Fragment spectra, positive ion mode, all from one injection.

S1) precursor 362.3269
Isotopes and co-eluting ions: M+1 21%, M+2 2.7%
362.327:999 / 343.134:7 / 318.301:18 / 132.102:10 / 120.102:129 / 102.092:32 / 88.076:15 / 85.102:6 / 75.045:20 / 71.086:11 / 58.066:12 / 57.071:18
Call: Composition C20H44NO4+; not identified further. Class: Organonitrogen compounds. Estimated probability 1.00. RT 5.7 min.
Assigned peaks: m/z 57.071 C4H9+ | m/z 58.066 C3H8N+ | m/z 71.086 C5H11+ | m/z 75.045 C3H7O2+ | m/z 85.102 C6H13+ | m/z 88.076 C4H10NO+ | m/z 102.092 C5H12NO+ | m/z 120.102 C5H14NO2+ | m/z 132.102 C6H14NO2+ | m/z 318.301 C18H40NO3+ loss of C2H4O | m/z 362.327 C20H44NO4+ precursor

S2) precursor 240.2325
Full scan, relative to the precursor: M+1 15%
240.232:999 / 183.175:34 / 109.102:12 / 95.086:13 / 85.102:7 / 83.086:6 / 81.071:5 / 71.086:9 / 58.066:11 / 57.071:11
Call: Composition C15H30NO+; not identified further. Estimated probability 1.00. RT 5.7 min.
Assigned peaks: m/z 57.071 C4H9+ | m/z 58.066 C3H8N+ | m/z 71.086 C5H11+ | m/z 81.071 C6H9+ | m/z 83.086 C6H11+ | m/z 85.102 C6H13+ | m/z 95.086 C7H11+ | m/z 109.102 C8H13+ | m/z 183.175 C12H23O+ loss of C3H7N | m/z 240.232 C15H30NO+ precursor

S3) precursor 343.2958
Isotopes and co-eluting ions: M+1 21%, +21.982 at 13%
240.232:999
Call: Composition C19H39N2O3+; not identified further. Estimated probability 1.00. RT 5.6 min.
Assigned peaks: m/z 240.232 C15H30NO+

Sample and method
Organism: Danio rerio
MS platform: Thermo Q Exactive HF-X Orbitrap
Study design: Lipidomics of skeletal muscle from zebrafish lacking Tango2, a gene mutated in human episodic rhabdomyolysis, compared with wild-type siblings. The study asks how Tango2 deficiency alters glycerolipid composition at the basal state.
Preparation in this study: Whole zebrafish (4 weeks) homogenized in MTBE/methanol/water; upper phase dried, reconstituted in IPA. Reversed-phase C18 UPLC, Q Exactive, positive/negative switching, data-dependent MS/MS; LipidSearch.
This injection: method: reversed phase C18, positive/negative switching, lipidomics; time: 4 weeks; material: muscle; genotype: tango2 mutant
Dataset: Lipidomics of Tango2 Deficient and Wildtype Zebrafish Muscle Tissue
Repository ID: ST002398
